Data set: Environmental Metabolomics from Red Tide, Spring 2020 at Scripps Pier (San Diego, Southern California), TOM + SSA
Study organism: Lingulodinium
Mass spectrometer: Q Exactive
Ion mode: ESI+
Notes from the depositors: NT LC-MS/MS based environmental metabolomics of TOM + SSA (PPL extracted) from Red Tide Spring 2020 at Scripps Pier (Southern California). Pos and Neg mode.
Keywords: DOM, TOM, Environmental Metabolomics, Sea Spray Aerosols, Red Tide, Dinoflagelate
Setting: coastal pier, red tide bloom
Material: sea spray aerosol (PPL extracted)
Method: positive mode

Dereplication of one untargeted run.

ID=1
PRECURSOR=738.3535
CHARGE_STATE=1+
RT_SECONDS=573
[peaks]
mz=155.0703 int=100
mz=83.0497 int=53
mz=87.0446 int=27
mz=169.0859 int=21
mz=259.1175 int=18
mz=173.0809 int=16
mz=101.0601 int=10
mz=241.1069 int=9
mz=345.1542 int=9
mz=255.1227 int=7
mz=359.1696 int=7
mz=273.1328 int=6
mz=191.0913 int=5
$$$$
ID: Ion C33H56NO17+, likely [M+NH4]+ of C33H52O17; structure open. Estimated probability 0.98.
Fragment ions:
  83.0497 C5H7O+
  87.0446 C4H7O2+
  101.0601 C5H9O2+
  155.0703 C8H11O3+
  169.0859 C9H13O3+
  173.0809 C8H13O4+
  191.0913 C8H15O5+
  241.1069 C12H17O5+
  255.1227 C13H19O5+
  259.1175 C12H19O6+
  273.1328 C13H21O6+
  345.1542 C16H25O8+
  359.1696 C17H27O8+

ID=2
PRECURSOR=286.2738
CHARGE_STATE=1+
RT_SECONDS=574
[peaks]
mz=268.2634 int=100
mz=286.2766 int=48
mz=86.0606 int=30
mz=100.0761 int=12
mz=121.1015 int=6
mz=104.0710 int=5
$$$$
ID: Ion formula C17H36NO2+; adduct and structure open. Estimated probability 1.00.
Fragment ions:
  86.0606 C4H8NO+
  100.0761 C5H10NO+
  104.0710 C4H10NO2+
  268.2634 C17H34NO+ loss of H2O
  286.2766 C17H36NO2+ (precursor)

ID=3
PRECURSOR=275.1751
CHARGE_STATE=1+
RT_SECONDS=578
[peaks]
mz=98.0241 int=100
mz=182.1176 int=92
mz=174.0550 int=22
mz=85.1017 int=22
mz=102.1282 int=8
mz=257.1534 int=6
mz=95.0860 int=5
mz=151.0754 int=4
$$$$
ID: Ion C16H23N2O2+, likely [M+H]+ of C16H22N2O2; structure open. Estimated probability 0.95.
Fragment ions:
  85.1017 C6H13+
  95.0860 C7H11+
  98.0241 C4H4NO2+
  102.1282 C6H16N+
  151.0754 C9H11O2+
  174.0550 C10H8NO2+
  182.1176 C10H16NO2+ loss of C6H7N

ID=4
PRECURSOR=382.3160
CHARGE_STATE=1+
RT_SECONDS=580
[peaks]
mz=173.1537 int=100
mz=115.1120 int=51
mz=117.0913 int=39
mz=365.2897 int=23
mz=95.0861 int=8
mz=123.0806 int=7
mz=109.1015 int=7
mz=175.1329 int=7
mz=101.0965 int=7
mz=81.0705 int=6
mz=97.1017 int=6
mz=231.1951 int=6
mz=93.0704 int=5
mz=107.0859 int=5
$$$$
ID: Ion C19H44NO6+, likely [M+NH4]+ of C19H40O6; structure open. Estimated probability 0.98.
Ranked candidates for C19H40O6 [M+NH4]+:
  5,8,11,14-tetramethyl-4,7,10,13,16-pentaoxaicosan-2-ol, CCCCOCC(C)OCC(C)OCC(C)OCC(C)OCC(C)O: 7%
  CCCCOC(C)COC(C)COC(C)COC(C)COC(C)CO: 4%
  none of these: 89%
Fragment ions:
  81.0705 C6H9+
  93.0704 C7H9+
  95.0861 C7H11+
  97.1017 C7H13+
  101.0965 C6H13O+
  107.0859 C8H11+
  109.1015 C8H13+
  115.1120 C7H15O+
  117.0913 C6H13O2+
  173.1537 C10H21O2+
  175.1329 C9H19O3+
  365.2897 C19H41O6+ loss of NH3

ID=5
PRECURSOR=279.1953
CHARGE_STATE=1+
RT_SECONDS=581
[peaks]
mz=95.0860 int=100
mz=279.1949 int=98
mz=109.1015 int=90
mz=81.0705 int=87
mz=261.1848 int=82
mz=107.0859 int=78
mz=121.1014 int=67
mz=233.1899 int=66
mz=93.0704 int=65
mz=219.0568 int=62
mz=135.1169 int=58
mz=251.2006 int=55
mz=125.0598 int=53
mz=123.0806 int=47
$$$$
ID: Ion formula C17H27O3+; adduct and structure open. Estimated probability 0.99.
Fragment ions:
  81.0705 C6H9+
  93.0704 C7H9+
  95.0860 C7H11+
  107.0859 C8H11+
  109.1015 C8H13+
  125.0598 C7H9O2+
  135.1169 C10H15+
  233.1899 C16H25O+ loss of CH2O2
  251.2006 C16H27O2+ loss of CO
  261.1848 C17H25O2+ loss of H2O
  279.1949 C17H27O3+ (precursor)

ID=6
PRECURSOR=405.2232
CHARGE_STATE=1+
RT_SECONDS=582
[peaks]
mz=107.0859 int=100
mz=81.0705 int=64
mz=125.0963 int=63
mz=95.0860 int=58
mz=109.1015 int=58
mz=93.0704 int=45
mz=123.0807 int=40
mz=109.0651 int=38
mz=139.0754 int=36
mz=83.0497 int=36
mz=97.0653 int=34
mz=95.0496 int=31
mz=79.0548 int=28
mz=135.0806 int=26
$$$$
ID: Best ion formula, uncertain: C21H34NaO6+. This ion alone may not settle the call. Estimated probability 0.66.
Fragment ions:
  79.0548 C6H7+
  81.0705 C6H9+
  83.0497 C5H7O+
  93.0704 C7H9+
  95.0496 C6H7O+
  95.0860 C7H11+
  97.0653 C6H9O+
  107.0859 C8H11+
  109.0651 C7H9O+
  109.1015 C8H13+
  125.0963 C8H13O+
  139.0754 C8H11O2+

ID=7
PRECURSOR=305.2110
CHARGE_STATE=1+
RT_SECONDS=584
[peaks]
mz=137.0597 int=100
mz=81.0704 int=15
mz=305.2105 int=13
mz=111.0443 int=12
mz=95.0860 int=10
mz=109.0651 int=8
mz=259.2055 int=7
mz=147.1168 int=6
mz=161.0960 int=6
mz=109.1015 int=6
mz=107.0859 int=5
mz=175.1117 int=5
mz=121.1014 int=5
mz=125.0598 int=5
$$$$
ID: Ion formula C19H29O3+; adduct and structure open. Estimated probability 0.98.
Fragment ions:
  81.0704 C6H9+
  95.0860 C7H11+
  107.0859 C8H11+
  109.0651 C7H9O+
  109.1015 C8H13+
  111.0443 C6H7O2+
  125.0598 C7H9O2+
  137.0597 C8H9O2+
  147.1168 C11H15+
  161.0960 C11H13O+
  175.1117 C12H15O+
  259.2055 C18H27O+ loss of CH2O2
  305.2105 C19H29O3+ (precursor)

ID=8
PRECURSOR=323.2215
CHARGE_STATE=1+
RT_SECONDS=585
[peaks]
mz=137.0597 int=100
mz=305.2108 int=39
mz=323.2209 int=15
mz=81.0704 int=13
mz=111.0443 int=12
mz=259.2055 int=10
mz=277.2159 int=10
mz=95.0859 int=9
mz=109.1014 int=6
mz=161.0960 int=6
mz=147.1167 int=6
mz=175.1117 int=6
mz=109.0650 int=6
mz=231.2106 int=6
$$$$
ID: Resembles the [M+H]+ spectrum of 5-(1,2,4a,5-tetramethyl-7-oxo-3,4,8,8a-tetrahydro-2H-naphthalen-1-yl)-3-methylpentanoic acid (CC1=CC(=O)CC2C1(C)CCC(C)C2(C)CCC(C)CC(=O)O, m/z 321.2424); the precursor differs by +O -CH2. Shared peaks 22, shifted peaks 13. Formula C19H30O4, [M+H]+. The formula is firmer than the structure.
Fragment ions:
  81.0704 C6H9+
  95.0859 C7H11+
  109.0650 C7H9O+
  109.1014 C8H13+
  111.0443 C6H7O2+
  137.0597 C8H9O2+
  147.1167 C11H15+
  161.0960 C11H13O+
  175.1117 C12H15O+
  259.2055 C18H27O+ loss of CH2O2 + H2O
  305.2108 C19H29O3+ loss of H2O
  323.2209 C19H31O4+ (precursor)

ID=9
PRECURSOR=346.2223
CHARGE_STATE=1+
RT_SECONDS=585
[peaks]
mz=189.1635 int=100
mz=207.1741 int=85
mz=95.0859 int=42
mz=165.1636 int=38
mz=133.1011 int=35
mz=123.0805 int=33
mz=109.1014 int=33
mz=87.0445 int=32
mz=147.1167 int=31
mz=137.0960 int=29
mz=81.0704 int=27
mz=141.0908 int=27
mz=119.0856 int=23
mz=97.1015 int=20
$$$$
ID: Ion formula C17H32NO6+; adduct and structure open. Estimated probability 0.97.
Fragment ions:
  81.0704 C6H9+
  87.0445 C4H7O2+
  95.0859 C7H11+
  97.1015 C7H13+
  109.1014 C8H13+
  119.0856 C9H11+
  137.0960 C9H13O+
  141.0908 C8H13O2+
  147.1167 C11H15+
  165.1636 C12H21+
  189.1635 C14H21+
  207.1741 C14H23O+

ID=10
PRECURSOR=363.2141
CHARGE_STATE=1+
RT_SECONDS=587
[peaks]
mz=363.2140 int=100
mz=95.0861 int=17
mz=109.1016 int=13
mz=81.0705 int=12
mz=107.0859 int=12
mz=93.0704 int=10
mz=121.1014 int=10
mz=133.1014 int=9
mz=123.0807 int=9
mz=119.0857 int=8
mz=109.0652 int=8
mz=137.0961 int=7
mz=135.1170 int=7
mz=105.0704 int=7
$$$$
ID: Ion formula C19H32NaO5+; adduct and structure open. This ion alone may not settle the call. Estimated probability 0.97.
Fragment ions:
  81.0705 C6H9+
  93.0704 C7H9+
  95.0861 C7H11+
  105.0704 C8H9+
  107.0859 C8H11+
  109.0652 C7H9O+
  109.1016 C8H13+
  119.0857 C9H11+
  135.1170 C10H15+
  137.0961 C9H13O+
  363.2140 C19H32NaO5+ (precursor)

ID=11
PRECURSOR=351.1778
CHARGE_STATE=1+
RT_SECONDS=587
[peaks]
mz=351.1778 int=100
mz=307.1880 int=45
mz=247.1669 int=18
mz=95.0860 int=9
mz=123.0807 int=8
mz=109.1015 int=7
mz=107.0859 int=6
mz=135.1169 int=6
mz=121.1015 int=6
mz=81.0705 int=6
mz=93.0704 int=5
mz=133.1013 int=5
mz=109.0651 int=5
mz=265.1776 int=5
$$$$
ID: Ion C17H28NaO6+, likely [M+Na]+ of C17H28O6; structure open. Estimated probability 0.99.
Fragment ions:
  81.0705 C6H9+
  93.0704 C7H9+
  95.0860 C7H11+
  107.0859 C8H11+
  109.0651 C7H9O+
  109.1015 C8H13+
  135.1169 C10H15+
  247.1669 C14H24NaO2+
  265.1776 C14H26NaO3+ loss of C3H2O3
  307.1880 C16H28NaO4+ loss of CO2
  351.1778 C17H28NaO6+ (precursor)

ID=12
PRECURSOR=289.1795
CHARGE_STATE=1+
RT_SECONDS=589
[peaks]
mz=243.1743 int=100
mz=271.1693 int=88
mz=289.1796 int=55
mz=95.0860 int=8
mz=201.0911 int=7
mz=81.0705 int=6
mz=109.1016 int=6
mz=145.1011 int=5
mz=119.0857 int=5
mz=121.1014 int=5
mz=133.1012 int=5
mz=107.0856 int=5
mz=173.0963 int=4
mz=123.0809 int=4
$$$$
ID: Ion C18H25O3+, likely [M+H]+ of C18H24O3; structure open. Estimated probability 0.92.
Fragment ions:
  81.0705 C6H9+
  95.0860 C7H11+
  107.0856 C8H11+
  109.1016 C8H13+
  119.0857 C9H11+
  145.1011 C11H13+
  173.0963 C12H13O+
  201.0911 C13H13O2+ loss of C5H12O
  243.1743 C17H23O+ loss of CH2O2
  271.1693 C18H23O2+ loss of H2O
  289.1796 C18H25O3+ (precursor)

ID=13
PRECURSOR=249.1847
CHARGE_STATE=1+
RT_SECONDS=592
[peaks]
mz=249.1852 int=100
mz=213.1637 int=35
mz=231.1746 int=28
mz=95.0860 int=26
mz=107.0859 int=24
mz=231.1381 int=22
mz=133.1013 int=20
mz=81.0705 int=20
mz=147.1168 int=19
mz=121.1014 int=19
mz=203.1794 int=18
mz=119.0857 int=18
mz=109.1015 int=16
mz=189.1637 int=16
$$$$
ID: Ion formula C16H25O2+; adduct and structure open. Estimated probability 1.00.
Fragment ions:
  81.0705 C6H9+
  95.0860 C7H11+
  107.0859 C8H11+
  109.1015 C8H13+
  119.0857 C9H11+
  147.1168 C11H15+
  189.1637 C14H21+ loss of C2H4O2
  203.1794 C15H23+ loss of CH2O2
  213.1637 C16H21+ loss of 2 H2O
  231.1746 C16H23O+ loss of H2O
  249.1852 C16H25O2+ (precursor)

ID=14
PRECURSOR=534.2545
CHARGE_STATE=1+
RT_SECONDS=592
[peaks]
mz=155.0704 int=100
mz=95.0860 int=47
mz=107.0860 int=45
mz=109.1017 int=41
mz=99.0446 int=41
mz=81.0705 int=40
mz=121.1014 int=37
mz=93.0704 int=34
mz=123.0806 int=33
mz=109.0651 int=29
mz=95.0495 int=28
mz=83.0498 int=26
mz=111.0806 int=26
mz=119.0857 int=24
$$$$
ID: Ion formula C24H40NO12+; adduct and structure open. Estimated probability 0.97.
Fragment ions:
  81.0705 C6H9+
  83.0498 C5H7O+
  93.0704 C7H9+
  95.0495 C6H7O+
  95.0860 C7H11+
  99.0446 C5H7O2+
  107.0860 C8H11+
  109.0651 C7H9O+
  109.1017 C8H13+
  111.0806 C7H11O+
  119.0857 C9H11+
  155.0704 C8H11O3+

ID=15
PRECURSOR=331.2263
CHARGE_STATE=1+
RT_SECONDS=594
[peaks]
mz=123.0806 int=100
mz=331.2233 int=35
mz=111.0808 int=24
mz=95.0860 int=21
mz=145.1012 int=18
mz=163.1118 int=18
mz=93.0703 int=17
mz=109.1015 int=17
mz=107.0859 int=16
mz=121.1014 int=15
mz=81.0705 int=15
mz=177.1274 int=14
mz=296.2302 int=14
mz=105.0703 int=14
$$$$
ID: Ion formula C21H31O3+; adduct and structure open. Estimated probability 1.00.
Fragment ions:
  81.0705 C6H9+
  93.0703 C7H9+
  95.0860 C7H11+
  105.0703 C8H9+
  107.0859 C8H11+
  109.1015 C8H13+
  111.0808 C7H11O+
  145.1012 C11H13+
  163.1118 C11H15O+
  177.1274 C12H17O+

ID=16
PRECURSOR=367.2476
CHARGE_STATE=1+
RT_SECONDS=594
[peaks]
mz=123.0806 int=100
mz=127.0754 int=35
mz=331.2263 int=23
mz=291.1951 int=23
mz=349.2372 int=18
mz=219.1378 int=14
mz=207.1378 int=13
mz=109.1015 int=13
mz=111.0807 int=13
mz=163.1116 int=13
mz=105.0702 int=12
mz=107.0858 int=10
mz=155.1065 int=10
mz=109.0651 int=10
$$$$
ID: Ion formula C21H35O5+; adduct and structure open. Estimated probability 1.00.
Fragment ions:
  105.0702 C8H9+
  107.0858 C8H11+
  109.0651 C7H9O+
  109.1015 C8H13+
  111.0807 C7H11O+
  127.0754 C7H11O2+
  155.1065 C9H15O2+
  163.1116 C11H15O+
  207.1378 C13H19O2+
  219.1378 C14H19O2+
  291.1951 C18H27O3+ loss of C3H8O2
  331.2263 C21H31O3+ loss of 2 H2O
  349.2372 C21H33O4+ loss of H2O

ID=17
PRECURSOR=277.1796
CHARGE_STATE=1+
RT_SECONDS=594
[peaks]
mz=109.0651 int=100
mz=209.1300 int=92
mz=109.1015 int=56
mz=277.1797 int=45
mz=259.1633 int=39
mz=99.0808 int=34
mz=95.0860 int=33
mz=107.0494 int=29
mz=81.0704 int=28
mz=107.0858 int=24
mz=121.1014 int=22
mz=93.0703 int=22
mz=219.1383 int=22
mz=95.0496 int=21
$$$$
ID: Ion formula C17H25O3+; adduct and structure open. Estimated probability 1.00.
Fragment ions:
  81.0704 C6H9+
  93.0703 C7H9+
  95.0496 C6H7O+
  95.0860 C7H11+
  99.0808 C6H11O+
  107.0494 C7H7O+
  107.0858 C8H11+
  109.0651 C7H9O+
  109.1015 C8H13+
  219.1383 C14H19O2+ loss of C3H6O
  277.1797 C17H25O3+ (precursor)

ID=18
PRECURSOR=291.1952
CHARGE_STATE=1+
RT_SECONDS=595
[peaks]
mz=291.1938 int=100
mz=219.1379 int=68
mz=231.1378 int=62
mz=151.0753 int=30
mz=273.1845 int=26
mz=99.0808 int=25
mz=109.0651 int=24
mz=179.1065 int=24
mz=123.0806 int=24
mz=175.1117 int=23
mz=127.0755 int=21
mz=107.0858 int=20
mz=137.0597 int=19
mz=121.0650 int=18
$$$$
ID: No confident match or formula.

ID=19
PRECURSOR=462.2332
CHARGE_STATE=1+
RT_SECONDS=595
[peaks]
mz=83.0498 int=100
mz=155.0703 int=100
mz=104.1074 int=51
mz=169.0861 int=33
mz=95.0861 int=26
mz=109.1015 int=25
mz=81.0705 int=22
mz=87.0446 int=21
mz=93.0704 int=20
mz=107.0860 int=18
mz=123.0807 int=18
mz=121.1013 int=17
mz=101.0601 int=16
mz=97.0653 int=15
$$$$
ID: Best ion formula, uncertain: C21H36NO10+. Estimated probability 0.77.
Fragment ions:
  81.0705 C6H9+
  83.0498 C5H7O+
  87.0446 C4H7O2+
  93.0704 C7H9+
  95.0861 C7H11+
  97.0653 C6H9O+
  101.0601 C5H9O2+
  107.0860 C8H11+
  109.1015 C8H13+
  155.0703 C8H11O3+
  169.0861 C9H13O3+

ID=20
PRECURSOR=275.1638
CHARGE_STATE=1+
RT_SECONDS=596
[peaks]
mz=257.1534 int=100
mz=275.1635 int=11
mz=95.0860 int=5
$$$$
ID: Ion formula C17H23O3+; adduct and structure open. Estimated probability 0.99.
Fragment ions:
  95.0860 C7H11+
  257.1534 C17H21O2+ loss of H2O
  275.1635 C17H23O3+ (precursor)

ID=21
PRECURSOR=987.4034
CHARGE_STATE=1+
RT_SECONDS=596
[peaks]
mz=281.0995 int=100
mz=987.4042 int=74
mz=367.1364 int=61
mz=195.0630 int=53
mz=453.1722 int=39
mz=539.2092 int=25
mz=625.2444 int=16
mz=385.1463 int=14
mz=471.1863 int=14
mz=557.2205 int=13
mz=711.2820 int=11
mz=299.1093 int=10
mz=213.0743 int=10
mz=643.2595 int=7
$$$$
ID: Ion C44H68NaO23+, likely [M+Na]+ of C44H68O23; structure open. Estimated probability 0.92.
Ranked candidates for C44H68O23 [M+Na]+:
  CC(O)CC(=O)OC(C)CC(=O)OC(C)CC(=O)OC(C)CC(=O)OC(C)CC(=O)OC(C)CC(=O)OC(C)CC(=O)OC(C)CC(=O)OC(C)CC(=O)OC(C)CC(=O)OC(C)CC(=O)O (in silico): 22%
  none of these: 78%
Fragment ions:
  195.0630 C8H12NaO4+
  213.0743 C8H14NaO5+
  281.0995 C12H18NaO6+
  367.1364 C16H24NaO8+
  385.1463 C16H26NaO9+
  557.2205 C24H38NaO13+
  711.2820 C32H48NaO16+
  987.4042 C44H68NaO23+ (precursor)

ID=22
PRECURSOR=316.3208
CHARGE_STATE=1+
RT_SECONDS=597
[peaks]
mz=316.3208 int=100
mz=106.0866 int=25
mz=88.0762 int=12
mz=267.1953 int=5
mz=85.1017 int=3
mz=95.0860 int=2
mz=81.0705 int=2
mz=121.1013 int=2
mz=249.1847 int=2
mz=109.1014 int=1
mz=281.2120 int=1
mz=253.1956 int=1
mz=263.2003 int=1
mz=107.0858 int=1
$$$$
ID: Ion formula C19H42NO2+; adduct and structure open. Class: Fatty Acyls. Estimated probability 1.00.
Fragment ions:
  81.0705 C6H9+
  85.1017 C6H13+
  95.0860 C7H11+
  107.0858 C8H11+
  109.1014 C8H13+
  316.3208 C19H42NO2+ (precursor)

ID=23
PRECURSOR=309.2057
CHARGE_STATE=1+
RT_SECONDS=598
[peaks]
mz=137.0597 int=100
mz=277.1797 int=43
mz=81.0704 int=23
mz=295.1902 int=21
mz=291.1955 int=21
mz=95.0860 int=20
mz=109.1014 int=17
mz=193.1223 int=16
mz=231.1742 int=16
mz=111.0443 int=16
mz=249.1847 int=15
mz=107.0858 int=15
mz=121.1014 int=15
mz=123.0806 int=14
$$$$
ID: Ion formula C18H29O4+; adduct and structure open. Estimated probability 0.98.
Fragment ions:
  81.0704 C6H9+
  95.0860 C7H11+
  107.0858 C8H11+
  109.1014 C8H13+
  111.0443 C6H7O2+
  137.0597 C8H9O2+
  193.1223 C12H17O2+
  231.1742 C16H23O+ loss of C2H6O3
  249.1847 C16H25O2+ loss of C2H4O2
  277.1797 C17H25O3+ loss of CH4O
  291.1955 C18H27O3+ loss of H2O
  295.1902 C17H27O4+ loss of CH2

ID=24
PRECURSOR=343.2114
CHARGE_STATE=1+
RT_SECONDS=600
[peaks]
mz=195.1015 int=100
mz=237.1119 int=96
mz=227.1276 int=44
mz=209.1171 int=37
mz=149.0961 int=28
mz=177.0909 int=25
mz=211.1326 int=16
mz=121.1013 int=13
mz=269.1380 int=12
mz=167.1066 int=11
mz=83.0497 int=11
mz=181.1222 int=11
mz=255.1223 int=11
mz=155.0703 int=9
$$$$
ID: Ion C18H31O6+, likely [M+H]+ of C18H30O6; structure open. Estimated probability 0.92.
Fragment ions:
  83.0497 C5H7O+
  155.0703 C8H11O3+
  167.1066 C10H15O2+
  177.0909 C11H13O2+
  181.1222 C11H17O2+
  195.1015 C11H15O3+
  209.1171 C12H17O3+
  211.1326 C12H19O3+
  227.1276 C12H19O4+
  255.1223 C13H19O5+ loss of C5H12O
  269.1380 C14H21O5+ loss of C4H10O

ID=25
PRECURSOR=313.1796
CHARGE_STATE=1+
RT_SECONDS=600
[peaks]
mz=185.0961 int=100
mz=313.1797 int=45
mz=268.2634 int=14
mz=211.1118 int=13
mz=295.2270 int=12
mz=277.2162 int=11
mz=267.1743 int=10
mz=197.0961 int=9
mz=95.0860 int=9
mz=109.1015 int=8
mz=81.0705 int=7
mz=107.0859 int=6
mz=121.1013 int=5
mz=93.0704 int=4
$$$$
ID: Ion formula C20H25O3+; adduct and structure open. Estimated probability 1.00.
Fragment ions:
  81.0705 C6H9+
  93.0704 C7H9+
  95.0860 C7H11+
  107.0859 C8H11+
  109.1015 C8H13+
  185.0961 C13H13O+
  197.0961 C14H13O+
  211.1118 C15H15O+
  267.1743 C19H23O+ loss of CH2O2
  313.1797 C20H25O3+ (precursor)

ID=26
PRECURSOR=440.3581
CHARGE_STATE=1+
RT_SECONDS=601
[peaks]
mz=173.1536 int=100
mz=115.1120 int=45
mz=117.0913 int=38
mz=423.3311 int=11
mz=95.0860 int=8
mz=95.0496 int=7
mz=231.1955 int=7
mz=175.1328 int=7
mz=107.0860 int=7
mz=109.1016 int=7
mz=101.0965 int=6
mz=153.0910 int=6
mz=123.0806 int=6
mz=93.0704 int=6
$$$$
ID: Ion C22H50NO7+, likely [M+NH4]+ of C22H46O7; structure open. Estimated probability 0.98.
Ranked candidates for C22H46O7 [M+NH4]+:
  CCCCOCC(C)OCC(C)OCC(C)OCC(C)OCC(C)OCC(C)O: 24%
  CCCCOC(C)COC(C)COC(C)COC(C)COC(C)COC(C)CO: 7%
  none of these: 69%
Fragment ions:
  93.0704 C7H9+
  95.0496 C6H7O+
  95.0860 C7H11+
  101.0965 C6H13O+
  107.0860 C8H11+
  109.1016 C8H13+
  115.1120 C7H15O+
  117.0913 C6H13O2+
  153.0910 C9H13O2+
  173.1536 C10H21O2+
  175.1328 C9H19O3+
  231.1955 C13H27O3+
  423.3311 C22H47O7+ loss of NH3

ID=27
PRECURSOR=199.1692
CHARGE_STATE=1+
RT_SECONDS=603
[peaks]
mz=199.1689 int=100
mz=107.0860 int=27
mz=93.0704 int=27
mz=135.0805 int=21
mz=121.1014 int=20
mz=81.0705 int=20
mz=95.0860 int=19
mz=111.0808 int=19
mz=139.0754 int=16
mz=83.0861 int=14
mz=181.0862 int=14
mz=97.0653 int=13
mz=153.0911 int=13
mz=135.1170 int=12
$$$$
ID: Ion formula C12H23O2+; adduct and structure open. Estimated probability 1.00.
Fragment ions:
  81.0705 C6H9+
  83.0861 C6H11+
  93.0704 C7H9+
  95.0860 C7H11+
  97.0653 C6H9O+
  107.0860 C8H11+ loss of C4H12O2
  111.0808 C7H11O+ loss of C5H12O
  135.1170 C10H15+ loss of C2H8O2
  199.1689 C12H23O2+ (precursor)

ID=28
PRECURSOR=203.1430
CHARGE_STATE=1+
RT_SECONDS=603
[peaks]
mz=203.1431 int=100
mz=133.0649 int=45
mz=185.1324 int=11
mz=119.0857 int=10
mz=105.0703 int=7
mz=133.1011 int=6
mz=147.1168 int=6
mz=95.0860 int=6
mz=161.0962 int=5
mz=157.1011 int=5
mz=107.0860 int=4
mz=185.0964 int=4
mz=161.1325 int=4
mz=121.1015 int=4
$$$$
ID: Ion formula C14H19O+; adduct and structure open. Estimated probability 1.00.
Fragment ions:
  95.0860 C7H11+
  105.0703 C8H9+ loss of C6H10O
  107.0860 C8H11+ loss of C6H8O
  119.0857 C9H11+ loss of C5H8O
  133.0649 C9H9O+ loss of C5H10
  147.1168 C11H15+ loss of C3H4O
  157.1011 C12H13+ loss of C2H6O
  161.0962 C11H13O+ loss of C3H6
  161.1325 C12H17+ loss of C2H2O
  185.1324 C14H17+ loss of H2O
  203.1431 C14H19O+ (precursor)

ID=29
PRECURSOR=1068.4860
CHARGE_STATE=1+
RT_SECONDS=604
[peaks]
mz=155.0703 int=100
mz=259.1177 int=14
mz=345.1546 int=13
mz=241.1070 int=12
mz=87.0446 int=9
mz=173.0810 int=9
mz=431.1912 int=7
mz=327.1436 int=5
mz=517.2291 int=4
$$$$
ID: Ion C48H78NO25+, likely [M+NH4]+ of C48H74O25; structure open. Estimated probability 0.90.
Ranked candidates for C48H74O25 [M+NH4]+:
  CC(O)CC(=O)OC(C)CC(=O)OC(C)CC(=O)OC(C)CC(=O)OC(C)CC(=O)OC(C)CC(=O)OC(C)CC(=O)OC(C)CC(=O)OC(C)CC(=O)OC(C)CC(=O)OC(C)CC(=O)OC(C)CC(=O)O (in silico): 21%
  none of these: 79%
Fragment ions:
  87.0446 C4H7O2+
  155.0703 C8H11O3+
  173.0810 C8H13O4+
  241.1070 C12H17O5+
  259.1177 C12H19O6+
  327.1436 C16H23O7+
  345.1546 C16H25O8+
  431.1912 C20H31O10+
  517.2291 C24H37O12+

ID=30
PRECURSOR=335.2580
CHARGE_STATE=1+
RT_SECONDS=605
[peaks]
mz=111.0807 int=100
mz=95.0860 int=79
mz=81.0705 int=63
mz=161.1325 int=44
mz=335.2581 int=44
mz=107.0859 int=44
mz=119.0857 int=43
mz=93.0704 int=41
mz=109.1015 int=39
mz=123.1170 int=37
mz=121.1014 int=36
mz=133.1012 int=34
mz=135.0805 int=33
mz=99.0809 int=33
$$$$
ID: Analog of Androstane-3,17-diol (CC12CCC3C(CCC4CC(O)CCC43C)C1CCC2O); mass difference +42.0106, +C2H2O. (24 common, 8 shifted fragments) Likely C21H34O3, observed as [M+H]+. The formula is firmer than the structure.
Fragment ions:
  81.0705 C6H9+
  93.0704 C7H9+
  95.0860 C7H11+
  99.0809 C6H11O+
  107.0859 C8H11+
  109.1015 C8H13+
  111.0807 C7H11O+
  119.0857 C9H11+
  123.1170 C9H15+
  161.1325 C12H17+
  335.2581 C21H35O3+ (precursor)

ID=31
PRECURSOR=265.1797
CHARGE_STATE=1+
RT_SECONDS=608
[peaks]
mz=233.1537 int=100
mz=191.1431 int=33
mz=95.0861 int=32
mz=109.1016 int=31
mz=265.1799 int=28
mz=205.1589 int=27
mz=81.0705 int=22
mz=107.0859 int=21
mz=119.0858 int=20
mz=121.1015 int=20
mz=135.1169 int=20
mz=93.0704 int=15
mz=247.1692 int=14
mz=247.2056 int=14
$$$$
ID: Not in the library, but it fragments like 3a-hydroxy-3,5a,9-trimethyl-2H,3H,3aH,4H,5H,5aH,6H,7H,8H,9bH-naphtho[1,2-b]furan-2-one (CC1=C2C3OC(=O)C(C)C3(O)CCC2(C)CCC1) offset by +14.0157 = +CH2. 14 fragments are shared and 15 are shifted. Likely C16H24O3, observed as [M+H]+. The scaffold is a hypothesis.
Fragment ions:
  81.0705 C6H9+
  93.0704 C7H9+
  95.0861 C7H11+
  107.0859 C8H11+
  109.1016 C8H13+
  119.0858 C9H11+
  135.1169 C10H15+
  191.1431 C13H19O+ loss of C3H6O2
  205.1589 C14H21O+ loss of C2H4O2
  233.1537 C15H21O2+ loss of CH4O
  247.1692 C16H23O2+ loss of H2O
  265.1799 C16H25O3+ (precursor)

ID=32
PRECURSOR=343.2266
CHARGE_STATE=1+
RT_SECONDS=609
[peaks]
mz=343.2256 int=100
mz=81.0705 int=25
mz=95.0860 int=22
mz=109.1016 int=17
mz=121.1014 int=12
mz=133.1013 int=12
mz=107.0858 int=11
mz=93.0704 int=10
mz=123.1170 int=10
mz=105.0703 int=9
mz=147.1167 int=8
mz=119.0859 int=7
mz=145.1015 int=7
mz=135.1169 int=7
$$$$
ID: Ion formula C22H31O3+; adduct and structure open. Estimated probability 1.00.
Fragment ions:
  81.0705 C6H9+
  93.0704 C7H9+
  95.0860 C7H11+
  105.0703 C8H9+
  107.0858 C8H11+
  109.1016 C8H13+
  119.0859 C9H11+
  123.1170 C9H15+
  135.1169 C10H15+
  145.1015 C11H13+
  147.1167 C11H15+
  343.2256 C22H31O3+ (precursor)

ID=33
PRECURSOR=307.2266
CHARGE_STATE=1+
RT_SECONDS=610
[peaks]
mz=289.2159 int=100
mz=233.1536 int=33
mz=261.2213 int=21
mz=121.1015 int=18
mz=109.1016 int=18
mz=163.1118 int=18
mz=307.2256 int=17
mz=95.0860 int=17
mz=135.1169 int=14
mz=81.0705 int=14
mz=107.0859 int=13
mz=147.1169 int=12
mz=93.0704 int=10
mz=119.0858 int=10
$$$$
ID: Ion formula C19H31O3+; adduct and structure open. Estimated probability 1.00.
Fragment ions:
  81.0705 C6H9+
  93.0704 C7H9+
  95.0860 C7H11+
  107.0859 C8H11+
  109.1016 C8H13+
  119.0858 C9H11+
  135.1169 C10H15+
  147.1169 C11H15+
  163.1118 C11H15O+
  233.1536 C15H21O2+ loss of C4H10O
  261.2213 C18H29O+ loss of CH2O2
  289.2159 C19H29O2+ loss of H2O
  307.2256 C19H31O3+ (precursor)
